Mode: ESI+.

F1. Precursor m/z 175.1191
m/z 60.0560  743; 70.0654  999 (C4H8N+ (loss of C2H7N3O2)); 71.0687  48; 72.0810  55 (C4H10N+ (loss of C2H5N3O2)); 112.0870  87 (C5H10N3+ (loss of CH5NO2)); 116.0707  715 (C5H10NO2+ from *CCCC(N)C(=O)O); 130.0978  267 (C5H12N3O+ (loss of CH3NO)); 157.1084  56 (C6H13N4O+ (loss of H2O)); 158.0924  272 (C6H12N3O2+ (loss of NH3)); 175.1191  922 (precursor).
Assignment: [M+H]+, C6H14N4O2, N=C(N)NCCCC(N)C(=O)O, Arginine [level 2] A positional isomer or stereoisomer could give the same spectrum. Eluted at 0.2 min.

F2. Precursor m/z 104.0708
m/z 60.0812  93 (C3H10N+ (loss of CO2)); 69.0338  218 (C4H5O+ (loss of H2O + NH3)); 86.0601  238 (C4H8NO+ (loss of H2O)); 87.0441  999 (C4H7O2+ (loss of NH3)); 88.0474  41; 104.0706  51 (precursor).
Assignment: [M+H]+ of gamma-Aminobutyric acid (C4H9NO2); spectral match. NCCCC(=O)O Alternative with the same formula: 3-aminoisobutanoic acid (CC(CN)C(=O)O). Eluted at 0.4 min.

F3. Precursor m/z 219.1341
m/z 60.0448  999 (C2H6NO+ (loss of C7H13NO3)); 86.0965  644 (C5H12N+ (loss of C4H7NO4)); 87.0553  63 (C3H7N2O+ (loss of C6H12O3)); 132.1021  812 (C6H14NO2+ (loss of C3H5NO2)); 133.1054  55; 158.0601  45; 173.1286  423 (C8H17N2O2+ (loss of CH2O2)); 175.0867  128; 201.1237  68 (C9H17N2O3+ (loss of H2O)); 219.1339  134 (precursor).
Assignment: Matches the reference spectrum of Serylleucine. Formula C9H18N2O4, ion [M+H]+, structure CC(C)CC(NC(=O)C(N)CO)C(=O)O. The spectrum does not separate it from Ser-Ile (CCC(C)C(NC(=O)C(N)CO)C(=O)O). Eluted at 0.5 min.

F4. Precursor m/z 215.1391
m/z 70.0654  223 (C4H8N+ (loss of C6H11NO3)); 72.0810  623 (C4H10N+ (loss of C6H9NO3)); 84.0809  75 (C5H10N+ (loss of C5H9NO3)); 86.0965  213 (C5H12N+ (loss of C5H7NO3)); 99.0918  56; 116.0707  999 (C5H10NO2+ (loss of C5H9NO)); 117.0741  51; 127.0868  370 (C6H11N2O+ (loss of C4H8O2)); 129.1024  60 (C6H13N2O+ (loss of C4H6O2)); 155.0815  65; 169.0609  138; 197.0925  336; 198.0960  48; 215.1390  94 (precursor).
Assignment: Level 3: C10H18N2O3 | [M+H]+ | Valylproline or isomer | CC(C)C(N)C(=O)N1CCCC1C(=O)O. Eluted at 0.6 min.

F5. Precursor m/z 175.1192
m/z 60.0560  781; 70.0654  999 (C4H8N+ (loss of C2H7N3O2)); 72.0810  331 (C4H10N+ (loss of C2H5N3O2)); 87.0264  392; 106.9919  60; 112.0870  77 (C5H10N3+ (loss of CH5NO2)); 116.0707  695 (C5H10NO2+ (loss of CH5N3)); 125.0028  142; 128.9510  149; 130.0978  249 (C5H12N3O+ (loss of CH3NO)); 146.9615  85; 158.0924  218 (C6H12N3O2+ (loss of NH3)); 159.0473  178; 175.1191  811 (precursor).
Assignment: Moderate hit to Arginine, N=C(N)NCCCC(N)C(=O)O; C6H14N4O2 as [M+H]+. The formula is firmer than the structure. Eluted at 0.6 min.

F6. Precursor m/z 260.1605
m/z 70.0655  75 (C4H8N+ (loss of C7H14N2O4)); 72.0810  67 (C4H10N+ (loss of C7H12N2O4)); 84.0445  135 (C4H6NO+ (loss of C7H16N2O3)); 84.0809  198 (C5H10N+ (loss of C6H12N2O4)); 86.0965  999 (C5H12N+ (loss of C6H10N2O4)); 87.0998  45; 101.0711  821 (C4H9N2O+ (loss of C7H13NO3)); 120.0810  64 (C8H10N+ (loss of C3H12N2O4)); 129.0661  383 (C5H9N2O2+ (loss of C6H13NO2)); 129.1025  103 (C6H13N2O+ (loss of C5H9NO3)); 132.1022  796 (C6H14NO2+ (loss of C5H8N2O2)); 133.1054  43; 197.1289  170 (C10H17N2O2+ (loss of CH5NO2)); 243.1340  153 (C11H19N2O4+ (loss of NH3)).
Assignment: Likely formula C11H21N3O4 ([M+H]+, ion C11H22N3O4+). (p = 1.00). Eluted at 0.7 min.

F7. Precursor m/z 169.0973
m/z 70.0655  505 (C4H8N+ (loss of C4H5NO2)); 72.0447  74 (C3H6NO+ (loss of C5H7NO)); 72.0811  163 (C4H10N+ (loss of C4H3NO2)); 98.0601  149 (C5H8NO+ (loss of C3H5NO)); 100.1121  127; 110.0601  77 (C6H8NO+ (loss of C2H5NO)); 124.0759  104 (C7H10NO+ (loss of CH3NO)); 125.1076  74 (C7H13N2+ (loss of CO2)); 126.0916  72 (C7H12NO+ (loss of HNCO)); 128.0196  90; 141.1026  67 (C7H13N2O+ (loss of CO)); 146.0301  81; 152.0707  76 (C8H10NO2+ (loss of NH3)); 169.0973  999 (precursor).
Assignment: Likely formula C8H12N2O2 ([M+H]+, ion C8H13N2O2+). (p = 0.78). Eluted at 0.8 min.
Chance of each structure for C8H12N2O2 [M+H]+: Cyclo(-Ala-Pro), CC1N=C(O)C2CCCN2C1=O, p=0.17; N-prop-2-enoylpyrrolidine-2-carboxamide, C=CC(=O)NC(=O)C1CCCN1, p=0.03; other, p=0.80

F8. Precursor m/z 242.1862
m/z 70.0655  155 (C4H8N+ (loss of C8H16N2O2)); 72.0811  116 (C4H10N+ (loss of C8H14N2O2)); 84.0809  258 (C5H10N+ (loss of C7H14N2O2)); 85.0397  51 (C3H5N2O+ (loss of C9H19NO)); 86.0965  298 (C5H12N+ (loss of C7H12N2O2)); 113.0346  62 (C4H5N2O2+ (loss of C8H19N)); 129.1025  163 (C6H13N2O+ (loss of C6H11NO)); 141.1024  148 (C7H13N2O+ (loss of C5H11NO)); 169.0972  80 (C8H13N2O2+ (loss of C4H11N)); 197.1287  80 (C10H17N2O2+ (loss of C2H7N)); 197.1654  163 (C11H21N2O+ (loss of CH3NO)); 225.1597  999 (C12H21N2O2+ (loss of NH3)); 226.1635  108; 242.1863  706 (precursor).
Assignment: Likely formula C12H23N3O2 ([M+H]+, ion C12H24N3O2+). (p = 0.73). Eluted at 0.8 min.
Chance of each structure for C12H23N3O2 [M+H]+: 3-(4-aminobutyl)-6-(2-methylpropyl)piperazine-2,5-dione, CC(C)CC1NC(=O)C(CCCCN)NC1=O, p=0.23; 3-(4-aminobutyl)-6-[(2S)-butan-2-yl]piperazine-2,5-dione, CCC(C)C1NC(=O)C(CCCCN)NC1=O (in silico), p=0.10; other, p=0.67

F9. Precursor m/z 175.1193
m/z 60.0561  815; 70.0655  999 (C4H8N+ (loss of C2H7N3O2)); 72.0811  183 (C4H10N+ (loss of C2H5N3O2)); 97.0078  81; 106.9922  158; 116.0708  671 (C5H10NO2+ (loss of CH5N3)); 125.0028  274; 128.9510  289; 130.0979  283 (C5H12N3O+ (loss of CH3NO)); 135.9458  167; 146.9616  190; 158.0028  130; 158.0925  275 (C6H12N3O2+ (loss of NH3)); 175.1190  767 (precursor).
Assignment: C6H14N4O2, [M+H]+: Arginine or an isomer (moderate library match). N=C(N)NCCCC(N)C(=O)O. Eluted at 0.8 min.

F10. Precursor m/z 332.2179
m/z 70.0654  51 (C4H8N+); 72.0810  546 (C4H10N+); 84.0808  70 (C5H10N+); 86.0965  999 (C5H12N+); 87.0998  57; 89.0709  44 (C3H9N2O+); 120.0658  58 (C4H10NO3+); 129.1025  49 (C6H13N2O+); 143.1181  53 (C7H15N2O+ (loss of C8H15NO4)); 185.1652  832 (C10H21N2O+ (loss of C5H9NO4)); 186.1686  95; 201.1239  81 (C9H17N2O3+ (loss of C6H13NO2)); 213.1600  260 (C11H21N2O2+ (loss of C4H9NO3)); 219.1339  41 (C9H19N2O4+ (loss of C6H11NO)).
Assignment: Likely formula C15H29N3O5 ([M+H]+, ion C15H30N3O5+). (p = 0.99). Eluted at 0.8 min.
Chance of each structure for C15H29N3O5 [M+H]+: Leu-Val-Thr, CC(C)CC(N)C(=O)NC(C(=O)NC(C(=O)O)C(C)O)C(C)C, p=0.09; Ile-Val-Thr, CCC(C)C(N)C(=O)NC(C(=O)NC(C(=O)O)C(C)O)C(C)C, p=0.03; other, p=0.88

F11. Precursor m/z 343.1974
m/z 70.0654  999 (C4H8N+); 72.0810  165 (C4H10N+); 84.0444  94 (C4H6NO+); 84.0809  229 (C5H10N+); 86.0965  641 (C5H12N+); 116.0708  190 (C5H10NO2+); 127.0867  172 (C6H11N2O+); 129.1025  262 (C6H13N2O+); 143.1181  99 (C7H15N2O+); 155.0816  579 (C7H11N2O2+ (loss of C8H16N2O3)); 183.1131  86 (C9H15N2O2+ (loss of C6H12N2O3)); 189.1237  84 (C8H17N2O3+ (loss of C7H10N2O2)); 268.1654  138 (C13H22N3O3+ (loss of C2H5NO2)); 343.1973  147 (precursor).
Assignment: Likely formula C15H26N4O5 ([M+H]+, ion C15H27N4O5+). (p = 0.98). Eluted at 0.8 min.

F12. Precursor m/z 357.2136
m/z 70.0654  999 (C4H8N+); 72.0810  95 (C4H10N+); 84.0809  102 (C5H10N+); 86.0965  829 (C5H12N+); 116.0707  110 (C5H10NO2+); 127.0867  167 (C6H11N2O+); 129.1024  228 (C6H13N2O+); 143.1181  128 (C7H15N2O+); 155.0815  931 (C7H11N2O2+); 171.1129  85 (C8H15N2O2+ (loss of C8H14N2O3)); 203.1392  125 (C9H19N2O3+ (loss of C7H10N2O2)); 209.0922  76 (C10H13N2O3+ (loss of C6H16N2O2)); 268.1652  202 (C13H22N3O3+ (loss of C3H7NO2)); 357.2125  221 (precursor).
Assignment: Likely formula C16H28N4O5 ([M+H]+, ion C16H29N4O5+). (p = 0.97). Eluted at 0.9 min.
Chance of each structure for C16H28N4O5 [M+H]+: CCC(C)C(NC(=O)CNC(=O)C1CCCN1)C(=O)NC(C)C(=O)O (in silico), p=0.08; CC(C)CC(NC(=O)CNC(=O)C1CCCN1)C(=O)NC(C)C(=O)O (in silico), p=0.03; other, p=0.89

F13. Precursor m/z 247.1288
m/z 70.0290  305 (C3H4NO+ (loss of C7H15NO4)); 72.0810  58 (C4H10N+ (loss of C6H9NO5)); 74.0239  166 (C2H4NO2+ (loss of C8H15NO3)); 86.0965  999 (C5H12N+ (loss of C5H7NO5)); 87.0999  61; 88.0394  45 (C3H6NO2+ (loss of C7H13NO3)); 132.1021  351 (C6H14NO2+ (loss of C4H5NO3)); 155.1179  87 (C8H15N2O+ (loss of C2H4O4)); 201.1032  89; 201.1237  640 (C9H17N2O3+ (loss of CH2O2)); 202.1274  56; 247.1285  178 (precursor).
Assignment: Ion formula C10H19N2O5+; adduct and structure open. (p = 1.00). Eluted at 0.9 min.

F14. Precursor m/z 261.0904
m/z 56.0500  125 (C3H6N+); 84.0445  89 (C4H6NO+ (loss of C6H11NO3S)); 86.0965  999 (C5H12N+ (loss of C5H5NO4S)); 104.0529  61 (C4H10NS+ (loss of C6H7NO4)); 129.1025  44 (C6H13N2O+ (loss of C4H4O3S)); 132.1021  79 (C6H14NO2+ (loss of C4H3NO2S)); 150.0585  86 (C5H12NO2S+ (loss of C5H5NO2)); 167.0816  870 (C8H11N2O2+ (loss of C2H6O2S)); 168.0849  77; 195.0768  510 (C9H11N2O3+ (loss of CH6OS)); 196.0802  45; 213.0871  149 (C9H13N2O4+ (loss of CH4S)); 215.0847  60 (C9H15N2O2S+ (loss of CH2O2)).
Assignment: Likely formula C10H16N2O4S ([M+H]+, ion C10H17N2O4S+). (p = 0.78). Eluted at 0.9 min.
Chance of each structure for C10H18N2O5S [M+H-H2O]+: Glu-Met, CSCCC(NC(=O)C(N)CCC(=O)O)C(=O)O, p=0.10; other, p=0.90

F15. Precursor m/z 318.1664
m/z 70.0654  271 (C4H8N+); 72.0810  201 (C4H10N+); 84.0445  134 (C4H6NO+); 84.0809  170 (C5H10N+); 86.0965  797 (C5H12N+); 104.0529  154; 120.0810  116 (C8H10N+ (loss of C5H14N2O6)); 129.1024  108 (C6H13N2O+ (loss of C7H11NO5)); 132.1021  400 (C6H14NO2+ (loss of C7H10N2O4)); 141.0660  122 (C6H9N2O2+ (loss of C7H15NO4)); 142.0501  155 (C6H8NO3+ (loss of C7H16N2O3)); 150.0585  179; 159.0764  999 (C6H11N2O3+ (loss of C7H13NO3)); 187.0716  321 (C7H11N2O4+ (loss of C6H13NO2)).
Assignment: Likely formula C13H23N3O6 ([M+H]+, ion C13H24N3O6+). (p = 0.95). Eluted at 1.0 min.
Chance of each structure for C13H23N3O6 [M+H]+: Glu-Gly-Ile, CCC(C)C(NC(=O)CNC(=O)C(N)CCC(=O)O)C(=O)O, p=0.09; Glu-Gly-Leu, CC(C)CC(NC(=O)CNC(=O)C(N)CCC(=O)O)C(=O)O, p=0.04; Gly-Glu-Ile, CCC(C)C(NC(=O)C(CCC(=O)O)NC(=O)CN)C(=O)O, p=0.04; Gly-Glu-Leu, CC(C)CC(NC(=O)C(CCC(=O)O)NC(=O)CN)C(=O)O, p=0.03; other, p=0.80

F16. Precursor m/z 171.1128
m/z 69.0702  154 (C5H9+ (loss of C3H6N2O2)); 72.0810  282 (C4H10N+ (loss of C4H5NO2)); 86.0964  740 (C5H12N+ (loss of C3H3NO2)); 87.0553  166 (C3H7N2O+ (loss of C5H8O)); 89.0709  220 (C3H9N2O+ (loss of C5H6O)); 98.0964  183 (C6H12N+ (loss of C2H3NO2)); 100.1120  595 (C6H14N+ (loss of C2HNO2)); 114.0915  433 (C6H12NO+ (loss of C2H3NO)); 126.0915  652 (C7H12NO+ (loss of CH3NO)); 130.9667  285; 142.1467  216; 143.1179  175 (C7H15N2O+ (loss of CO)); 148.9771  384; 171.1128  999 (precursor).
Assignment: Likely formula C8H14N2O2 ([M+H]+, ion C8H15N2O2+). (p = 0.97). Eluted at 1.1 min.
Chance of each structure for C8H14N2O2 [M+H]+: 3-(2-methylpropyl)piperazine-2,5-dione, CC(C)CC1NC(=O)CNC1=O, p=0.07; CCC(C)C1NC(=O)CNC1=O, p=0.03; other, p=0.90

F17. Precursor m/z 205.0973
m/z 118.0652  83 (C8H8N+ (loss of C3H5NO2)); 132.0810  40 (C9H10N+ (loss of C2H3NO2)); 144.0810  125 (C10H10N+ (loss of CH3NO2)); 146.0602  784 (C9H8NO+ (loss of C2H5NO)); 147.0634  74; 159.0916  80 (C10H11N2+ (loss of CH2O2)); 170.0601  47 (C11H8NO+ (loss of H2O + NH3)); 188.0708  999 (C11H10NO2+ (loss of NH3)); 189.0742  125.
Assignment: [M+H]+, C11H12N2O2, NC(Cc1c[nH]c2ccccc12)C(=O)O, Tryptophan [level 2] Ambiguous: O=C(O)CNCc1c[nH]c2ccccc12 fits too. Eluted at 1.2 min.

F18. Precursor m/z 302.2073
m/z 70.0654  121 (C4H8N+); 72.0810  184 (C4H10N+); 84.0809  65 (C5H10N+); 86.0965  999 (C5H12N+); 87.0998  53; 129.1024  51 (C6H13N2O+ (loss of C8H15NO3)); 156.0267  45; 159.1126  57 (C7H15N2O2+ (loss of C7H13NO2)); 187.1081  47 (C8H15N2O3+ (loss of C6H13NO)); 189.1236  108 (C8H17N2O3+ (loss of C6H11NO)); 199.1808  242 (C11H23N2O+ (loss of C3H5NO3)); 205.1184  55 (C8H17N2O4+ (loss of C6H11N)); 227.1753  106 (C12H23N2O2+ (loss of C2H5NO2)).
Assignment: Likely formula C14H27N3O4 ([M+H]+, ion C14H28N3O4+). (p = 0.95). Eluted at 1.2 min.

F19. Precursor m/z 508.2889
m/z 70.0654  792 (C4H8N+); 86.0965  362 (C5H12N+); 110.0714  624 (C5H8N3+); 129.1025  217 (C6H13N2O+); 157.1334  231 (C8H17N2O+); 166.0612  482 (C7H8N3O2+); 207.1246  189 (C10H15N4O+); 209.1035  188 (C9H13N4O2+); 227.1137  637 (C9H15N4O3+); 235.1188  999; 237.0983  240 (C10H13N4O3+); 306.1561  254 (C14H20N5O3+); 324.1667  841 (C14H22N5O4+ (loss of C9H16N2O2)); 325.1700  161.
Assignment: Likely formula C23H37N7O6 ([M+H]+, ion C23H38N7O6+). Class: Polypeptides. (p = 0.93). Eluted at 1.2 min.
Chance of each structure for C23H37N7O6 [M+H]+: CC(C)CC(NC(=O)C(C)N)C(=O)N1CCCC1C(=O)NC(Cc1c[nH]cn1)C(=O)NC(C)C(=O)O, p=0.28; CCC(C)C(NC(=O)C(C)N)C(=O)N1CCCC1C(=O)NC(Cc1cnc[nH]1)C(=O)NC(C)C(=O)O (in silico), p=0.08; other, p=0.64

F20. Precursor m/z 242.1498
m/z 70.0654  138 (C4H8N+ (loss of C7H12N2O3)); 72.0811  77 (C4H10N+ (loss of C7H10N2O3)); 84.0445  382 (C4H6NO+ (loss of C7H14N2O2)); 84.0809  135 (C5H10N+ (loss of C6H10N2O3)); 86.0965  999 (C5H12N+ (loss of C6H8N2O3)); 87.0999  68; 129.0659  130 (C5H9N2O2+ (loss of C6H11NO)); 129.1025  86 (C6H13N2O+ (loss of C5H7NO2)); 141.0663  74 (C6H9N2O2+ (loss of C5H11NO)); 144.1023  50 (C7H14NO2+ (loss of C4H6N2O)); 197.1289  801 (C10H17N2O2+ (loss of CH3NO)); 198.1329  103; 225.1234  941 (C11H17N2O3+ (loss of NH3)); 226.1270  121.
Assignment: Likely formula C11H19N3O3 ([M+H]+, ion C11H20N3O3+). (p = 0.83). Eluted at 1.3 min.
Chance of each structure for C11H19N3O3 [M+H]+: CC(C)CC1NC(=O)C(CCC(N)=O)NC1=O, p=0.51; 3-(5-butan-2-yl-3,6-dioxopiperazin-2-yl)propanamide, CCC(C)C1NC(=O)C(CCC(N)=O)NC1=O (in silico), p=0.04; other, p=0.45

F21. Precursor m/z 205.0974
m/z 118.0653  111 (C8H8N+ (loss of C3H5NO2)); 132.0811  53 (C9H10N+ (loss of C2H3NO2)); 144.0809  133 (C10H10N+ (loss of CH3NO2)); 146.0602  779 (C9H8NO+ (loss of C2H5NO)); 147.0634  76; 159.0917  121 (C10H11N2+ (loss of CH2O2)); 170.0599  65 (C11H8NO+ (loss of H2O + NH3)); 188.0708  999 (C11H10NO2+ (loss of NH3)); 189.0742  116.
Assignment: Neutral formula C11H12N2O2 ([M+H]+); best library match Tryptophan, SMILES NC(Cc1c[nH]c2ccccc12)C(=O)O. Alternative with the same formula: O=C(O)CNCc1c[nH]c2ccccc12. Eluted at 1.3 min.

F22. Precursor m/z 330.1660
m/z 60.0448  279 (C2H6NO+); 70.0654  44 (C4H8N+); 84.0444  171 (C4H6NO+); 86.0964  483 (C5H12N+); 88.0393  106 (C3H6NO2+); 106.0499  999 (C3H8NO3+); 129.0660  66 (C5H9N2O2+); 141.0661  53 (C6H9N2O2+ (loss of C8H15NO4)); 197.1288  477 (C10H17N2O2+ (loss of C4H7NO4)); 198.1321  53; 225.1232  72 (C11H17N2O3+ (loss of C3H7NO3)); 312.1551  90 (C14H22N3O5+ (loss of H2O)).
Assignment: Ion formula C14H24N3O6+; adduct and structure open. (p = 1.00). Eluted at 1.5 min.
Chance of each structure: Glu-Leu-Ser, CC(C)CC(NC(=O)C(N)CCC(=O)O)C(=O)NC(CO)C(=O)O as [M+H-H2O]+, p=0.12; CC(C)CC(NC(=O)C1CCC(=O)N1)C(=O)NC(CO)C(=O)O as [M+H]+ (in silico), p=0.07; Glu-Ile-Ser, CCC(C)C(NC(=O)C(N)CCC(=O)O)C(=O)NC(CO)C(=O)O as [M+H-H2O]+, p=0.04; other, p=0.77

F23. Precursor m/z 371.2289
m/z 70.0653  93 (C4H8N+); 72.0810  46 (C4H10N+); 84.0445  70 (C4H6NO+); 84.0808  267 (C5H10N+); 86.0965  222 (C5H12N+); 129.1024  999 (C6H13N2O+); 130.0504  64 (C5H8NO3+); 130.1058  68; 147.0767  72 (C5H11N2O3+); 222.1233  92 (C11H16N3O2+ (loss of C6H15NO3)); 240.1340  256 (C11H18N3O3+ (loss of C6H13NO2)); 258.1450  101 (C11H20N3O4+ (loss of C6H11NO)); 371.2284  183 (precursor).
Assignment: Ion formula C17H31N4O5+; adduct and structure open. (p = 1.00). Eluted at 1.7 min.
Chance of each structure: Glu-Lys-Leu, CC(C)CC(NC(=O)C(CCCCN)NC(=O)C(N)CCC(=O)O)C(=O)O as [M+H-H2O]+, p=0.06; CC(C)CC(NC(=O)C(CCCCN)NC(=O)C1CCC(=O)N1)C(=O)O as [M+H]+ (in silico), p=0.04; Glu-Lys-Ile, CCC(C)C(NC(=O)C(CCCCN)NC(=O)C(N)CCC(=O)O)C(=O)O as [M+H-H2O]+, p=0.04; other, p=0.86

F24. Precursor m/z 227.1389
m/z 70.0654  49 (C4H8N+ (loss of C7H11NO3)); 86.0601  64 (C4H8NO+ (loss of C7H11NO2)); 86.0965  999 (C5H12N+ (loss of C6H7NO3)); 87.0998  47; 114.0551  147 (C5H8NO2+ (loss of C6H11NO)); 199.1444  62 (C10H19N2O2+ (loss of CO)); 227.1389  518 (precursor).
Assignment: Likely formula C11H18N2O3 ([M+H]+, ion C11H19N2O3+). (p = 0.98). Eluted at 1.8 min.
Chance of each structure for C11H18N2O3 [M+H]+: CCC(C)C1NC(=O)C2C(O)CCN2C1=O, p=0.06; CCC(C)C1NC(=O)C2CC(O)CN2C1=O, p=0.05; cyclo(L-Leu-L-4-Hyp), CC(C)CC1NC(=O)C2CC(O)CN2C1=O, p=0.05; CC(C)CC1NC(=O)C2C(O)CCN2C1=O, p=0.04; CCC(C)C1NC(=O)C2CCC(O)N2C1=O, p=0.03; other, p=0.77

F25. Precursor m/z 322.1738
m/z 70.0654  386 (C4H8N+); 72.0811  225 (C4H10N+); 74.0602  75 (C3H8NO+); 84.0444  120 (C4H6NO+); 84.0808  227 (C5H10N+); 86.0965  718 (C5H12N+); 110.0713  123 (C5H8N3+); 120.0809  100 (C8H10N+); 129.1025  234 (C6H13N2O+ (loss of C8H12NNaO3)); 136.0625  64; 138.0527  334 (C5H9NNaO2+ (loss of C9H16N2O2)); 225.1210  701 (C9H18N2NaO3+ (loss of C5H7NO)); 226.1244  90; 322.1737  999 (precursor).
Assignment: Likely formula C14H25N3O4 ([M+Na]+, ion C14H25N3NaO4+). (p = 0.92). Eluted at 1.8 min.
Chance of each structure for C14H25N3O4 [M+Na]+: Leu-Ala-Pro, CC(C)CC(N)C(=O)NC(C)C(=O)N1CCCC1C(=O)O, p=0.16; Ile-Ala-Pro, CCC(C)C(N)C(=O)NC(C)C(=O)N1CCCC1C(=O)O, p=0.15; other, p=0.69

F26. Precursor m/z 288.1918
m/z 70.0654  69 (C4H8N+); 72.0810  183 (C4H10N+); 75.0555  170 (C2H7N2O+); 84.0808  122 (C5H10N+); 86.0965  399 (C5H12N+); 118.0864  88 (C5H12NO2+ (loss of C8H14N2O2)); 120.0810  45 (C8H10N+ (loss of C5H16N2O4)); 129.1023  122 (C6H13N2O+ (loss of C7H13NO3)); 130.0866  49 (C6H12NO2+ (loss of C7H14N2O2)); 143.1181  999 (C7H15N2O+ (loss of C6H11NO3)); 144.1213  80; 171.1128  173 (C8H15N2O2+ (loss of C5H11NO2)).
Assignment: Likely formula C13H25N3O4 ([M+H]+, ion C13H26N3O4+). (p = 0.96). Eluted at 1.8 min.
Chance of each structure for C13H25N3O4 [M+H]+: Gly-Ile-Val, CCC(C)C(NC(=O)CN)C(=O)NC(C(=O)O)C(C)C, p=0.23; Gly-Leu-Val, CC(C)CC(NC(=O)CN)C(=O)NC(C(=O)O)C(C)C, p=0.07; other, p=0.70

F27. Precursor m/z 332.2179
m/z 70.0654  221 (C4H8N+); 72.0810  234 (C4H10N+); 74.0603  158 (C3H8NO+); 84.0808  167 (C5H10N+); 86.0965  999 (C5H12N+); 87.0998  74; 120.0809  96 (C8H10N+); 129.1024  128 (C6H13N2O+); 142.1229  129 (C8H16NO+ (loss of C7H14N2O4)); 173.1286  98 (C8H17N2O2+ (loss of C7H13NO3)); 185.1651  67 (C10H21N2O+ (loss of C5H9NO4)); 187.1444  259 (C9H19N2O2+ (loss of C6H11NO3)); 215.1390  209 (C10H19N2O3+ (loss of C5H11NO2)); 219.1339  219 (C9H19N2O4+ (loss of C6H11NO)).
Assignment: Likely formula C15H29N3O5 ([M+H]+, ion C15H30N3O5+). (p = 0.96). Eluted at 2.2 min.
Chance of each structure for C15H29N3O5 [M+H]+: Ile-Thr-Val, CCC(C)C(N)C(=O)NC(C(=O)NC(C(=O)O)C(C)C)C(C)O, p=0.14; other, p=0.86

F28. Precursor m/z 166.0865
m/z 84.9598  284; 102.9703  53; 120.0809  999 (C8H10N+ (loss of CH2O2)); 121.0842  96.
Assignment: Ion formula C9H12NO2+; adduct and structure open. May be an in-source fragment. (p = 1.00). Eluted at 2.4 min.

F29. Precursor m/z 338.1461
m/z 69.0338  46 (C4H5O+); 70.0654  101 (C4H8N+); 72.0810  47 (C4H10N+); 86.0965  109 (C5H12N+); 120.0809  42 (C8H10N+); 150.0775  999 (C6H8N5+ (loss of C8H12O5)); 151.0808  62; 189.0759  84 (C8H13O5+ (loss of C6H7N5)); 338.1458  101 (precursor).
Assignment: Likely formula C14H19N5O5 ([M+H]+, ion C14H20N5O5+). (p = 0.91). Eluted at 2.5 min.

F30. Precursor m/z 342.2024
m/z 70.0654  57 (C4H8N+); 85.0397  44 (C3H5N2O+); 86.0965  999 (C5H12N+); 87.0998  48; 132.1022  194 (C6H14NO2+); 141.1026  391 (C7H13N2O+); 169.0973  76 (C8H13N2O2+ (loss of C8H15NO3)); 211.1080  503 (C10H15N2O3+ (loss of C6H13NO2)); 212.1115  75.
Assignment: Tentative composition C16H28N3O5+. (p = 0.82). Eluted at 3.0 min.

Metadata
Organism or sample type: Bacteroides cellulosilyticus
Mass spectrometer: Q Exactive
Preparation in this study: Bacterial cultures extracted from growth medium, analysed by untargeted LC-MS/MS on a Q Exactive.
Sample metadata: strain: G001318345 | Bacteroides cellulosilyticus DSM 14838; treatment: no bile acids (control); time: 72 h; material: bacterial culture
Data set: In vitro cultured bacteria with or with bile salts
